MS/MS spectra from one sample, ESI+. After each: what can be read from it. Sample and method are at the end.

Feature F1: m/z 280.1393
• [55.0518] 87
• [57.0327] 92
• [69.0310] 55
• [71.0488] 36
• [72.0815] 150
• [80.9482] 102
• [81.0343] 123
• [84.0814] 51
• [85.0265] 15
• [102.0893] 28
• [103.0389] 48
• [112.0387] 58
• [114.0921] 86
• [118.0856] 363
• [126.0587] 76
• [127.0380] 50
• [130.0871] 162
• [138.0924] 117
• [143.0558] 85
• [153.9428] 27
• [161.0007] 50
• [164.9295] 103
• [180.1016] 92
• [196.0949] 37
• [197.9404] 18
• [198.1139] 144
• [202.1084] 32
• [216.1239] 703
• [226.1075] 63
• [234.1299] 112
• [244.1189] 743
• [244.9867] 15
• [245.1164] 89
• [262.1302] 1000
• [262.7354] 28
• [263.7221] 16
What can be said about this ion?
Ion C11H22NO7+, likely [M+H]+ of C11H21NO7; structure open. Likely class: Carboxylic acids and derivatives. tR 1.9 min.
Ranked candidates for C11H21NO7 [M+H]+: 0.15 N-(1-Deoxy-1-fructosyl)valine, CC(C)C(NCC1(O)OC(CO)C(O)C1O)C(=O)O; 0.08 CC(C)C(NCC(=O)C(O)C(O)C(O)CO)C(=O)O; 0.07 N-(1-deoxy-fructopyranos-1-yl)-valine betaine, CC(C)C(NCC1(O)OCC(O)C(O)C1O)C(=O)O; 0.70 not listed
Peak assignments: m/z 57.0327 C3H5O+; m/z 72.0815 C4H10N+; m/z 81.0343 C5H5O+; m/z 84.0814 C5H10N+; m/z 103.0389 C4H7O3+; m/z 112.0387 C5H6NO2+; m/z 114.0921 C6H12NO+; m/z 118.0856 C5H12NO2+; m/z 130.0871 C6H12NO2+; m/z 138.0924 C8H12NO+; m/z 180.1016 C10H14NO2+; m/z 198.1139 C10H16NO3+; m/z 216.1239 C10H18NO4+; m/z 226.1075 C11H16NO4+; m/z 244.1189 C11H18NO5+; m/z 262.1302 C11H20NO6+

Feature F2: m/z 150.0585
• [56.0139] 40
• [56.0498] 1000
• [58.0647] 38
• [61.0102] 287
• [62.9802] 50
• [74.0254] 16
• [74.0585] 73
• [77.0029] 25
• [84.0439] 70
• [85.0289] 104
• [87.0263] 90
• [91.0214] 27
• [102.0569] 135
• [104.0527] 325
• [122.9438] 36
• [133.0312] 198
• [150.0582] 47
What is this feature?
[M+H]+ of Methionine (C5H11NO2S); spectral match. CSCCC(N)C(=O)O Stereochemistry is not determined. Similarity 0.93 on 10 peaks. tR 2.0 min.
Peak assignments: m/z 56.0498 C3H6N+; m/z 61.0102 C2H5S+; m/z 84.0439 C4H6NO+; m/z 85.0289 C4H5O2+; m/z 87.0263 C4H7S+; m/z 104.0527 C4H10NS+; m/z 133.0312 C5H9O2S+; m/z 150.0582 C5H12NO2S+ (precursor)

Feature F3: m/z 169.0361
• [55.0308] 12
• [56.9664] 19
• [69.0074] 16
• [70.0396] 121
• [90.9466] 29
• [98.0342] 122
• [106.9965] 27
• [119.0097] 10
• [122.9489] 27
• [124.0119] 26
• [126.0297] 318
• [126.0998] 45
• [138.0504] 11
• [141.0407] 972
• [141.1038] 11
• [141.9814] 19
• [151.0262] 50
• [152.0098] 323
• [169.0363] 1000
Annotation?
Putatively Uric acid (C5H4N4O3, [M+H]+): O=c1[nH]c(=O)c2[nH]c(=O)[nH]c2[nH]1. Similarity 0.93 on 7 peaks. tR 2.3 min.
Peak assignments: m/z 98.0342 C3H4N3O+; m/z 126.0297 C4H4N3O2+; m/z 141.0407 C4H5N4O2+; m/z 151.0262 C5H3N4O2+; m/z 169.0363 C5H5N4O3+ (precursor)

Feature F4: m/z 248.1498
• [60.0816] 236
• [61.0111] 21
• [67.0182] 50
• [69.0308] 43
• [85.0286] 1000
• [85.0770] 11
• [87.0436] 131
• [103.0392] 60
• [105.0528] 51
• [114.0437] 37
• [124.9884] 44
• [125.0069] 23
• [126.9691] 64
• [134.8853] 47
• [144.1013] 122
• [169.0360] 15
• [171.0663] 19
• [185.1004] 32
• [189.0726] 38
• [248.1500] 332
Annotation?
[M+H]+ of CAR 4:0;O, C11H21NO5 (rule-based lipid annotation). tR 2.4 min.
Peak assignments: m/z 60.0816 C3H10N+; m/z 67.0182 C4H3O+; m/z 85.0286 C4H5O2+; m/z 87.0436 C4H7O2+; m/z 103.0392 C4H7O3+; m/z 144.1013 C7H14NO2+; m/z 248.1500 C11H22NO5+ (precursor)

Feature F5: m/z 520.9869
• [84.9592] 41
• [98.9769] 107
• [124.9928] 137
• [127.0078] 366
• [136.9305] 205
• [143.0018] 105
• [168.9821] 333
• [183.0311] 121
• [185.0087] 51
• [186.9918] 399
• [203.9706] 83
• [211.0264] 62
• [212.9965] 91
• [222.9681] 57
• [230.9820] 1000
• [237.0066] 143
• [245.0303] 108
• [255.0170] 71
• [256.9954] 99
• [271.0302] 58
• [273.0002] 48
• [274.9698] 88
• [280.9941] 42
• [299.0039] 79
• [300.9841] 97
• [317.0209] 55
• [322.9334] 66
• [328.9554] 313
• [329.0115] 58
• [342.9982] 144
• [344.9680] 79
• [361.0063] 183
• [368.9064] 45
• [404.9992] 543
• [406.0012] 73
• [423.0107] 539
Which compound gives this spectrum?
No confident match or formula. tR 2.4 min.

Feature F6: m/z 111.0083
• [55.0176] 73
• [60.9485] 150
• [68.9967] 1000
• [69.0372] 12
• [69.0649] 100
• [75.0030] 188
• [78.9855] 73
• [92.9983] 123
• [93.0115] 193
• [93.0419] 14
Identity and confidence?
Composition C5H3O3+; not identified further. Possibly formed in the source. tR 2.4 min.
Peak assignments: m/z 55.0176 C3H3O+; m/z 68.9967 C3HO2+

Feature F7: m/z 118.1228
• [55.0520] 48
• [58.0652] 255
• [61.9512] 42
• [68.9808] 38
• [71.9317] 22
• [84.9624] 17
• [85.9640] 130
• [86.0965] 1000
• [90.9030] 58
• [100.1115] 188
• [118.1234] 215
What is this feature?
Composition C6H16NO+; not identified further. tR 2.5 min.
Ranked candidates for C6H15NO [M+H]+: 0.10 N,N-diethylethanamine oxide, CC[N+]([O-])(CC)CC; 0.90 not listed
Peak assignments: m/z 58.0652 C3H8N+; m/z 86.0965 C5H12N+; m/z 100.1115 C6H14N+; m/z 118.1234 C6H16NO+ (precursor)

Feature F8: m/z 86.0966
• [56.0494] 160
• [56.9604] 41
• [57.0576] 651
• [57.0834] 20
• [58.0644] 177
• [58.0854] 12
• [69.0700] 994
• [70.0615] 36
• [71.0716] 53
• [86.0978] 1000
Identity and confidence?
Ion C5H12N+, likely [M+H]+ of C5H11N; structure open. tR 2.8 min.
Ranked candidates for C5H11N [M+H]+: 0.12 pentan-2-imine, CCCC(C)=N; 0.07 2-methylbutan-1-imine, CCC(C)C=N; 0.81 not listed
Peak assignments: m/z 56.0494 C3H6N+; m/z 58.0644 C3H8N+; m/z 69.0700 C5H9+

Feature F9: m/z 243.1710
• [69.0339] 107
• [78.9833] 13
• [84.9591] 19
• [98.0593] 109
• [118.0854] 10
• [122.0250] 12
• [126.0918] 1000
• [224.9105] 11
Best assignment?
Composition C12H23N2O3+; not identified further. tR 2.8 min.
Peak assignments: m/z 69.0339 C4H5O+; m/z 98.0593 C5H8NO+; m/z 126.0918 C7H12NO+

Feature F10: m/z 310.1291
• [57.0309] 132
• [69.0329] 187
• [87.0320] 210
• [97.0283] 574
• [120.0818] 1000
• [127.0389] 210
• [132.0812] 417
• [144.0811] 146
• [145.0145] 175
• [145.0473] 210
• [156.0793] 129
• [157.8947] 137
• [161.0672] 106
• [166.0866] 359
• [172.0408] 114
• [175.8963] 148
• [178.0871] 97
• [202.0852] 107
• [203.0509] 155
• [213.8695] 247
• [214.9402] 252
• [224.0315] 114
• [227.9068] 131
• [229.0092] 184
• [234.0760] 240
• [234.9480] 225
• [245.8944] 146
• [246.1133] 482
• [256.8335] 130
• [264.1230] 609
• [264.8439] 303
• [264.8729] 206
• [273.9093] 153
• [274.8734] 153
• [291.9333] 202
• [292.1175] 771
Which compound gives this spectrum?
Composition C15H20NO6+; not identified further. tR 4.4 min.
Peak assignments: m/z 69.0329 C4H5O+; m/z 97.0283 C5H5O2+; m/z 120.0818 C8H10N+; m/z 127.0389 C6H7O3+; m/z 132.0812 C9H10N+; m/z 144.0811 C10H10N+; m/z 166.0866 C9H12NO2+; m/z 178.0871 C10H12NO2+; m/z 224.0315 C10H8O6+•; m/z 234.0760 C12H12NO4+; m/z 246.1133 C14H16NO3+; m/z 264.1230 C14H18NO4+; m/z 292.1175 C15H18NO5+

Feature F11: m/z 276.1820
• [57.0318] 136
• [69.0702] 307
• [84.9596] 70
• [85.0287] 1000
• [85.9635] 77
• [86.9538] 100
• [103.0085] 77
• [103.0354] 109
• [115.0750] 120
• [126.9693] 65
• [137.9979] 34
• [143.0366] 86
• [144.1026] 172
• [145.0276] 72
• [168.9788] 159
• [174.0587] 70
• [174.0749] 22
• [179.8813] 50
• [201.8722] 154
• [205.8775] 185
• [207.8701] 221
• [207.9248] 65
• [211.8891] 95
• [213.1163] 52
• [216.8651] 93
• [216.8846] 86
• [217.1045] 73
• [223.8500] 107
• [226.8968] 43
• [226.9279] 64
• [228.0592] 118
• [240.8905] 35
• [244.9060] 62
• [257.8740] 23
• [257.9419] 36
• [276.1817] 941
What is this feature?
acylcarnitine; CAR 6:0;O; C13H25NO5; [M+H]+. tR 4.9 min.
Peak assignments: m/z 69.0702 C5H9+; m/z 85.0287 C4H5O2+; m/z 115.0750 C6H11O2+; m/z 144.1026 C7H14NO2+; m/z 276.1817 C13H26NO5+ (precursor)

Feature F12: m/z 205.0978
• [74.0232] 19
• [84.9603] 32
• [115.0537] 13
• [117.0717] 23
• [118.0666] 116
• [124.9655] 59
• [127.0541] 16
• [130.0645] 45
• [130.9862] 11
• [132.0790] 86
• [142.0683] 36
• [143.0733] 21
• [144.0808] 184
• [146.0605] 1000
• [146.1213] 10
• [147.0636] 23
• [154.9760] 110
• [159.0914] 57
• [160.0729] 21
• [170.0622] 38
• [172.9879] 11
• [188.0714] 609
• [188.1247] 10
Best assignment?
Neutral formula C11H12N2O2 ([M+H]+); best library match Tryptophan, SMILES NC(Cc1c[nH]c2ccccc12)C(=O)O. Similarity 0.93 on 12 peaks. tR 5.5 min.
Peak assignments: m/z 74.0232 C2H4NO2+; m/z 115.0537 C9H7+; m/z 130.0645 C9H8N+ indolylmethyl (quinolinium); m/z 144.0808 C10H10N+; m/z 146.0605 C9H8NO+; m/z 159.0914 C10H11N2+ tryptophan immonium; m/z 188.0714 C11H10NO2+

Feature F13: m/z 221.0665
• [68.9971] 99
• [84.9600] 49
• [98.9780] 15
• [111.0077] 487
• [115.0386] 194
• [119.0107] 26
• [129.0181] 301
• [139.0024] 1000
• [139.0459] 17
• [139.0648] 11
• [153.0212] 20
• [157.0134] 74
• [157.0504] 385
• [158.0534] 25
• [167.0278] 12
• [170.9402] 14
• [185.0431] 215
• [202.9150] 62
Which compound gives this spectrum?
Ion C8H13O7+, likely [M+H]+ of C8H12O7; structure open. Likely class: Carboxylic acids and derivatives. tR 5.6 min.
Ranked candidates for C8H12O7 [M+H]+: 0.40 2-(2-ethoxy-2-oxoethyl)-2-hydroxybutanedioic acid, CCOC(=O)CC(O)(CC(=O)O)C(=O)O; 0.04 Citronensauredimethylester, COC(=O)CC(O)(CC(=O)OC)C(=O)O; 0.03 3-ethoxycarbonyl-3-hydroxypentanedioic acid, CCOC(=O)C(O)(CC(=O)O)CC(=O)O; 0.53 not listed
Peak assignments: m/z 68.9971 C3HO2+; m/z 111.0077 C5H3O3+; m/z 115.0386 C5H7O3+; m/z 129.0181 C5H5O4+; m/z 157.0134 C6H5O5+; m/z 157.0504 C7H9O4+

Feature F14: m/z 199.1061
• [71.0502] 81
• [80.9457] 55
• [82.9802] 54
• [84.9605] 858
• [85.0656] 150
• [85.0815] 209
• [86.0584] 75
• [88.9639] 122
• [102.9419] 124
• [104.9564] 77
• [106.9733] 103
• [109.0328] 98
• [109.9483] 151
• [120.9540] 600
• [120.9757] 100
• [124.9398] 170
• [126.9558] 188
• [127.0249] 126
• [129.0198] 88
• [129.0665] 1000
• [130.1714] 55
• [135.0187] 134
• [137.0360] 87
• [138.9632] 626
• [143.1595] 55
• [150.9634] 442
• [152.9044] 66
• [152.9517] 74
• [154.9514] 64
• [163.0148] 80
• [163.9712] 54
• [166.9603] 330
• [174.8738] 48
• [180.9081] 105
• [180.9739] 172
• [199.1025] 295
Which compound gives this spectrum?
No confident match or formula. tR 5.9 min.

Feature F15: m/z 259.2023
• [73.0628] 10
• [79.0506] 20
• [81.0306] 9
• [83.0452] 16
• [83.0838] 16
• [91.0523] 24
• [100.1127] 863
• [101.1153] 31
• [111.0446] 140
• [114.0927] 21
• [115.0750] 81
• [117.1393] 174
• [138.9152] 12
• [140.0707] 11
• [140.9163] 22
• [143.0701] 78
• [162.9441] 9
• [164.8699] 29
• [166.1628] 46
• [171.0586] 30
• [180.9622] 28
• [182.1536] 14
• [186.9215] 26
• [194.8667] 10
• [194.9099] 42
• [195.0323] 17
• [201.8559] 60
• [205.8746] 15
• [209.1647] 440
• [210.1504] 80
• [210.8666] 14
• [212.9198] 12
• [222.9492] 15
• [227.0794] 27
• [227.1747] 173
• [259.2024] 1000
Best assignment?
Ion C13H27N2O3+, likely [M+H]+ of C13H26N2O3; structure open. Likely class: Fatty Acyls. tR 6.2 min.
Ranked candidates for C13H26N2O3 [M+H]+: 0.45 methyl 6-(6-aminohexylamino)-6-oxohexanoate, COC(=O)CCCCC(=O)NCCCCCCN; 0.18 7-(6-aminohexylamino)-7-oxoheptanoic acid, NCCCCCCNC(=O)CCCCCC(=O)O; 0.37 not listed
Peak assignments: m/z 100.1127 C6H14N+; m/z 111.0446 C6H7O2+; m/z 115.0750 C6H11O2+; m/z 117.1393 C6H17N2+; m/z 143.0701 C7H11O3+; m/z 209.1647 C12H21N2O+; m/z 210.1504 C12H20NO2+; m/z 227.1747 C12H23N2O2+; m/z 259.2024 C13H27N2O3+ (precursor)

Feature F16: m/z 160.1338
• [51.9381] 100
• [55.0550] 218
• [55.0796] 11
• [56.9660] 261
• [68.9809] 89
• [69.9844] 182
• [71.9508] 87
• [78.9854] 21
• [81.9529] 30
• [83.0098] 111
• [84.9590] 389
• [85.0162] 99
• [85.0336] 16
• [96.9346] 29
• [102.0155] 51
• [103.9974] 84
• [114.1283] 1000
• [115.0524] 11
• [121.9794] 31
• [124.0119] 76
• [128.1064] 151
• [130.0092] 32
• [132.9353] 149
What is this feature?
Composition C8H18NO2+; not identified further. Likely class: Carboxylic acids and derivatives. tR 8.0 min.
Peak assignments: m/z 55.0550 C4H7+; m/z 114.1283 C7H16N+; m/z 128.1064 C7H14NO+

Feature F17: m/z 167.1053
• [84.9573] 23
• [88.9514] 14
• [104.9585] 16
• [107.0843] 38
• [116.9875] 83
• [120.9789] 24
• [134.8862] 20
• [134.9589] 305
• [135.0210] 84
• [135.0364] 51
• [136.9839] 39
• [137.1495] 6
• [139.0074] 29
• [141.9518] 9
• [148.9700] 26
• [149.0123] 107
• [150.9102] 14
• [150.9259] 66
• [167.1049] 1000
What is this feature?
Unknown. tR 8.2 min.

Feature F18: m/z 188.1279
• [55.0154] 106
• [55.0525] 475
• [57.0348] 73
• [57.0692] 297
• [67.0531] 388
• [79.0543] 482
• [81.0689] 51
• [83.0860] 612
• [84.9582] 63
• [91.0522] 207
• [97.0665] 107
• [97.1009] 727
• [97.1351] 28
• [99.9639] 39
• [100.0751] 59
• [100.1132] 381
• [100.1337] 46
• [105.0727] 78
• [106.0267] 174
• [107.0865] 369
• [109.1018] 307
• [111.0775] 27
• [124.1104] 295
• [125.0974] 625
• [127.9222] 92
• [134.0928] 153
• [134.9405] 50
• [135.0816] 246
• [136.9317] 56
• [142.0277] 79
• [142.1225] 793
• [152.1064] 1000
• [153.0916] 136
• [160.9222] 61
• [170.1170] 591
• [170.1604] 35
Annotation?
Ion C9H18NO3+, likely [M+H]+ of C9H17NO3; structure open. tR 8.5 min.
Peak assignments: m/z 57.0692 C4H9+; m/z 79.0543 C6H7+; m/z 83.0860 C6H11+; m/z 97.1009 C7H13+; m/z 100.0751 C5H10NO+; m/z 100.1132 C6H14N+; m/z 107.0865 C8H11+; m/z 109.1018 C8H13+; m/z 135.0816 C9H11O+; m/z 142.1225 C8H16NO+; m/z 152.1064 C9H14NO+; m/z 153.0916 C9H13O2+; m/z 170.1170 C9H16NO2+

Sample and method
Organism: Mus musculus
Instrument: 6545 Q-TOF LC/MS
Preparation in this study: BALF extracted with chloroform-methanol-water (1:3:1); LC-MS/MS on Agilent 6545 Q-TOF, Poroshell 120 SB-C18 column (2.1 x 100 mm, 2.7 um), positive electrospray.
Sample metadata: latitude and longitude as deposited: 40.00 N, 83.02 W; extract: chloroform-methanol-water (1:3:1); treatment: sham; health: ARDS (acute respiratory distress syndrome); material: bronchoalveolar lavage fluid
Title: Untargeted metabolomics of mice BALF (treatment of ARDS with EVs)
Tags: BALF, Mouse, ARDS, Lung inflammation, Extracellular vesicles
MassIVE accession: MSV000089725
